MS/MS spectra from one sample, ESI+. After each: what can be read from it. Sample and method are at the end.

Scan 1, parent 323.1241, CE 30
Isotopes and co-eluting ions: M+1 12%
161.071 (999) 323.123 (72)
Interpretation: The ion is C15H19N2O6+. Retention time: 8.0 min.
Peaks: 161.071 C9H9N2O+ | 323.123 precursor

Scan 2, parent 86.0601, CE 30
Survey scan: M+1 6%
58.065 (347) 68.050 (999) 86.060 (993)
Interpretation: The ion is C4H8NO+. Possibly formed in the source. Retention time: 8.0 min.
Peaks: 58.065 C3H8N+ (CO lost) | 68.050 C4H6N+ (H2O lost) | 86.060 precursor

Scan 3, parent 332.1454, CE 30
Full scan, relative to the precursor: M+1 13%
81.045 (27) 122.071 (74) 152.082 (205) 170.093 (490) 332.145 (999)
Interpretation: Likely formula C13H21N3O7 ([M+H]+, ion C13H22N3O7+). Retention time: 8.0 min.
Peaks: 81.045 C4H5N2+ | 122.071 C6H8N3+ | 152.082 C7H10N3O+ | 170.093 C7H12N3O2+ | 332.145 precursor

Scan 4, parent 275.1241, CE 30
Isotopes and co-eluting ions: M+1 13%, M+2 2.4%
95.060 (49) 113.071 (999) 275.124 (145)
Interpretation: Likely formula C11H18N2O6 ([M+H]+, ion C11H19N2O6+). Retention time: 8.0 min.
Peaks: 95.060 C5H7N2+ | 113.071 C5H9N2O+ | 275.124 precursor
Possible structures for C11H18N2O6 [M+H]+ (probability): 20% OCC1OC(OCCc2cnc[nH]2)C(O)C(O)C1O (in silico) | 80% not listed

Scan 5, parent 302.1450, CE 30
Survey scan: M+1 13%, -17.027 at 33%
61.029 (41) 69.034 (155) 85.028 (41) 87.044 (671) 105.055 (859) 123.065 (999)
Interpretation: The ion is C10H24NO9+. Retention time: 8.0 min.
Peaks: 61.029 C2H5O2+ | 69.034 C4H5O+ | 85.028 C4H5O2+ | 87.044 C4H7O2+ | 105.055 C4H9O3+ | 123.065 C4H11O4+

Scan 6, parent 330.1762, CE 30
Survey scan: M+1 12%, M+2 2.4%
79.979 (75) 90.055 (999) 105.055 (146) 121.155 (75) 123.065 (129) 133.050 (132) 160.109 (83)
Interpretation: The ion is best explained as C12H28NO9+. Retention time: 8.0 min.
Peaks: 90.055 C3H8NO2+ | 105.055 C4H9O3+ | 123.065 C4H11O4+ | 133.050 C5H9O4+

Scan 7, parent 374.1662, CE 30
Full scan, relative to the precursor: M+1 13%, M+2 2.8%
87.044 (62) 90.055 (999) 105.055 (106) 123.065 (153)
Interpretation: Level 4: C13H28NO11+. Retention time: 8.1 min.
Peaks: 87.044 C4H7O2+ | 105.055 C4H9O3+ | 123.065 C4H11O4+

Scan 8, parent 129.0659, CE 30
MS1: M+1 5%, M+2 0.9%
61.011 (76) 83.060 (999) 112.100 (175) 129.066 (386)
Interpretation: Likely formula C5H8N2O2 ([M+H]+, ion C5H9N2O2+). Retention time: 8.1 min.
Peaks: 83.060 C4H7N2+ (CH2O2 lost) | 129.066 precursor
Possible structures for C5H8N2O2 [M+H]+ (probability): 10% 3-methyl-4,5-dihydro-1H-pyrazole-5-carboxylic acid, CC1=NNC(C(=O)O)C1 | 6% 2-Amino-4-cyanobutanoic acid, N#CCCC(N)C(=O)O | 5% 2-methyl-4,5-dihydro-1H-imidazole-5-carboxylic acid, CC1=NCC(C(=O)O)N1 | 4% 1,4,5,6-tetrahydropyridazine-6-carboxylic acid, O=C(O)C1CCC=NN1 | 75% not listed

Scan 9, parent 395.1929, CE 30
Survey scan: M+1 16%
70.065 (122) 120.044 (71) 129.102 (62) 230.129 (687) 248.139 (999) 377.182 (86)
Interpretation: Likely formula C18H26N4O6 ([M+H]+, ion C18H27N4O6+). Likely class: Carboxylic acids and derivatives. Retention time: 8.1 min.
Peaks: 70.065 C4H8N+ | 120.044 C7H6NO+ | 129.102 C6H13N2O+ | 230.129 C13H16N3O+ | 248.139 C13H18N3O2+ | 377.182 C18H25N4O5+ (H2O lost)

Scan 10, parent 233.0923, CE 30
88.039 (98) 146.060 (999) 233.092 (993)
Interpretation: The ion is C12H13N2O3+. Retention time: 8.1 min.
Peaks: 88.039 C3H6NO2+ | 146.060 C9H8NO+ (C3H5NO2 lost) | 233.092 precursor
Possible structures for C12H12N2O3 [M+H]+ (probability): 18% 2-amino-3-(4-oxoquinolin-1-yl)propanoic acid, NC(Cn1ccc(=O)c2ccccc21)C(=O)O | 3% 2-amino-3-quinolin-2-yloxypropanoic acid, NC(COc1ccc2ccccc2n1)C(=O)O | 79% not listed

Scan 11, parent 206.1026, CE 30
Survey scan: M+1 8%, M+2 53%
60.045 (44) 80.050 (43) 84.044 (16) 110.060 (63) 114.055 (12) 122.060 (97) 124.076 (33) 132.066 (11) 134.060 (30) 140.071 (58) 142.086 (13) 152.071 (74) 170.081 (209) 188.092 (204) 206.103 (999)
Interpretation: Likely formula C8H15NO5 ([M+H]+, ion C8H16NO5+). Retention time: 8.2 min.
Peaks: 60.045 C2H6NO+ | 80.050 C5H6N+ | 84.044 C4H6NO+ | 110.060 C6H8NO+ (C2H8O4 lost) | 114.055 C5H8NO2+ (C3H8O3 lost) | 122.060 C7H8NO+ (CH8O4 lost) | 124.076 C7H10NO+ (CH6O4 lost) | 132.066 C5H10NO3+ (C3H6O2 lost) | 134.060 C8H8NO+ (H8O4 lost) | 140.071 C7H10NO2+ (CH6O3 lost) | 142.086 C7H12NO2+ (CH2O2 + H2O lost) | 152.071 C8H10NO2+ (3 H2O lost) | 170.081 C8H12NO3+ (2 H2O lost) | 188.092 C8H14NO4+ (H2O lost) | 206.103 precursor
Possible structures for C8H15NO5 [M+H]+ (probability): 27% Casuarine, OCC1C(O)C(O)C2C(O)C(O)CN12 | 6% uniflorine A, OC1CN2CC(O)C(O)C2C(O)C1O | 4% O=CC1C(O)C(O)C(O)CN1CCO | 63% not listed

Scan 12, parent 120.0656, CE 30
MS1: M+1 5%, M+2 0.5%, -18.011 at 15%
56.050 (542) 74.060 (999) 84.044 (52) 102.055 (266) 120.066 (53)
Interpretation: The ion is C4H10NO3+. Retention time: 8.2 min.
Peaks: 56.050 C3H6N+ (CH2O2 + H2O lost) | 74.060 C3H8NO+ (CH2O2 lost) | 84.044 C4H6NO+ (2 H2O lost) | 102.055 C4H8NO2+ (H2O lost) | 120.066 precursor

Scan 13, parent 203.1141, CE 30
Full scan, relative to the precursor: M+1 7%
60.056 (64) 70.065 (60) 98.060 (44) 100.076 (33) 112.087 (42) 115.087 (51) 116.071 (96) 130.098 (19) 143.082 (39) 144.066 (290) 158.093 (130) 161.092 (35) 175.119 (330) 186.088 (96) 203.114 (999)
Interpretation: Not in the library, but it fragments like C4:0 N-Acyl Arginine (CCCC(=O)NC(CCCN=C(N)N)C(=O)O) offset by -42.0470 = -C3H6. So [M+H]+ of C7H14N4O3. The scaffold is a hypothesis. Retention time: 8.2 min.
Peaks: 70.065 C4H8N+ | 98.060 C5H8NO+ | 100.076 C5H10NO+ | 112.087 C5H10N3+ (C2H5NO3 lost) | 115.087 C5H11N2O+ (C2H4N2O2 lost) | 116.071 C5H10NO2+ (C2H5N3O lost) | 130.098 C5H12N3O+ (C2H3NO2 lost) | 143.082 C6H11N2O2+ (CH4N2O lost) | 144.066 C6H10NO3+ (CH5N3 lost) | 158.093 C6H12N3O2+ (CH3NO lost) | 161.092 C6H13N2O3+ (CH2N2 lost) | 175.119 C6H15N4O2+ (CO lost) | 186.088 C7H12N3O3+ (NH3 lost) | 203.114 precursor

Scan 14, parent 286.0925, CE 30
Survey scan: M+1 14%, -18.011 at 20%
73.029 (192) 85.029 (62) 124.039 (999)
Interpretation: The ion is C12H16NO7+. Retention time: 8.2 min.
Peaks: 73.029 C3H5O2+ | 85.029 C4H5O2+ | 124.039 C6H6NO2+
Possible structures for C12H16NO7 [M]+ (probability): 42% N-Glucosylnicotinate, O=C(O)c1ccc[n+](C2OC(CO)C(O)C(O)C2O)c1 | 4% O=CC(O)C(O)C(O)C(O)C[n+]1cccc(C(=O)O)c1 (in silico) | 54% not listed

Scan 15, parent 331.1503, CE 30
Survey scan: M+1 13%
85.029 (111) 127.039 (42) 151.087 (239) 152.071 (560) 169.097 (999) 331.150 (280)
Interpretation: Likely formula C14H22N2O7 ([M+H]+, ion C14H23N2O7+). Retention time: 8.3 min.
Peaks: 85.029 C4H5O2+ | 127.039 C6H7O3+ | 151.087 C8H11N2O+ | 152.071 C8H10NO2+ | 169.097 C8H13N2O2+ | 331.150 precursor
Possible structures for C14H22N2O7 [M+H]+ (probability): 18% Cc1ncc(CO)c(CN)c1OC1OC(CO)C(O)C(O)C1O | 15% Cc1ncc(COC2OC(CO)C(O)C(O)C2O)c(CN)c1O | 67% not listed

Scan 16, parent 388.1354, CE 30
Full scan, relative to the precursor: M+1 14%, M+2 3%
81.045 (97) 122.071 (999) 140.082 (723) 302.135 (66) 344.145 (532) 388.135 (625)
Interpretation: Likely formula C15H21N3O9 ([M+H]+, ion C15H22N3O9+). Likely class: Organooxygen compounds. Retention time: 8.3 min.
Peaks: 81.045 C4H5N2+ | 122.071 C6H8N3+ | 140.082 C6H10N3O+ | 302.135 C12H20N3O6+ (C3H2O3 lost) | 344.145 C14H22N3O7+ (CO2 lost) | 388.135 precursor

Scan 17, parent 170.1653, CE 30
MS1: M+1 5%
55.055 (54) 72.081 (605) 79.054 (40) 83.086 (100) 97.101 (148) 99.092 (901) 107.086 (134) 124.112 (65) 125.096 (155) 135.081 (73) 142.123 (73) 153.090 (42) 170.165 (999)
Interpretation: Likely formula C9H19N3 ([M+H]+, ion C9H20N3+). Retention time: 8.3 min.
Peaks: 55.055 C4H7+ | 72.081 C4H10N+ (C5H10N2 lost) | 79.054 C6H7+ (C3H13N3 lost) | 83.086 C6H11+ (C3H9N3 lost) | 97.101 C7H13+ (C2H7N3 lost) | 99.092 C5H11N2+ (C4H9N lost) | 124.112 C8H14N+ (CH6N2 lost) | 170.165 precursor

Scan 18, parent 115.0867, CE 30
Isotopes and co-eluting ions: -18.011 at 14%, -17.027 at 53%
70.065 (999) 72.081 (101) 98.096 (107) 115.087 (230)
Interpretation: The ion is C5H11N2O+. Retention time: 8.3 min.
Peaks: 70.065 C4H8N+ (CH3NO lost) | 72.081 C4H10N+ (HNCO lost) | 115.087 precursor
Possible structures (probability): 9% 3-aminopiperidin-2-one, NC1CCCNC1=O as [M+H]+ | 9% Ornithine, NCCCC(N)C(=O)O as [M+H-H2O]+ | 7% prolinamide, NC(=O)C1CCCN1 as [M+H]+ | 75% not listed

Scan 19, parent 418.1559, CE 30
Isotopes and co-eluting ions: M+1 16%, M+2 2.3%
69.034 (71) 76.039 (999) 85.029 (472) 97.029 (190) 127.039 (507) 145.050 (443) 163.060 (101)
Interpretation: The ion is C14H28NO13+. This ion alone may not settle the call. Retention time: 8.3 min.
Peaks: 69.034 C4H5O+ | 76.039 C2H6NO2+ | 85.029 C4H5O2+ | 97.029 C5H5O2+ | 127.039 C6H7O3+ | 145.050 C6H9O4+ | 163.060 C6H11O5+

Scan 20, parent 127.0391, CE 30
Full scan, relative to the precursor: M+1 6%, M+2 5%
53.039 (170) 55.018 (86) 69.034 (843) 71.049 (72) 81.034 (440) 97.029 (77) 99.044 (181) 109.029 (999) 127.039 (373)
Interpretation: Level 3: related to the [M+H-H2O]+ ion of Monomethyl glutaric acid, COC(=O)CCCC(=O)O, with -H2 (-2.0157 Da). That gives C6H7O3+. The link is tentative. Co-elutes with scan 19, which gives this ion as a fragment: possibly formed in the source. Retention time: 8.3 min.
Peaks: 53.039 C4H5+ (C2H2O3 lost) | 55.018 C3H3O+ (C3H4O2 lost) | 69.034 C4H5O+ (C2H2O2 lost) | 71.049 C4H7O+ (C2O2 lost) | 81.034 C5H5O+ (CH2O2 lost) | 97.029 C5H5O2+ (CH2O lost) | 99.044 C5H7O2+ (CO lost) | 109.029 C6H5O2+ (H2O lost) | 127.039 precursor

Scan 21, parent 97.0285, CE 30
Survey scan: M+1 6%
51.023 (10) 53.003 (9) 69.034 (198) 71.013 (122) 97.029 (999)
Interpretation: The ion is C5H5O2+. Retention time: 8.3 min.
Peaks: 51.023 C4H3+ (CH2O2 lost) | 53.003 C3HO+ (C2H4O lost) | 69.034 C4H5O+ (CO lost) | 71.013 C3H3O2+ (C2H2 lost) | 97.029 precursor

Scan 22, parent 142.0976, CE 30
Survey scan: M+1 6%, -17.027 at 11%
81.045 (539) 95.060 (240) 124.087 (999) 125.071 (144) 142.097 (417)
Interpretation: [M+H]+ of Histidinol (C6H11N3O); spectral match. NC(CO)Cc1cnc[nH]1. Retention time: 8.3 min.
Peaks: 81.045 C4H5N2+ from *Cc1cnc[nH]1 | 95.060 C5H7N2+ (CH5NO lost) | 124.087 C6H10N3+ (H2O lost) | 125.071 C6H9N2O+ (NH3 lost) | 142.097 precursor

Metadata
Species: Arabidopsis thaliana
MS platform: Thermo Q Exactive HF hybrid Orbitrap
Run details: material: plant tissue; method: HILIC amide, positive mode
Title: Arabidopsis Nit1 knockout metabolomics
Repository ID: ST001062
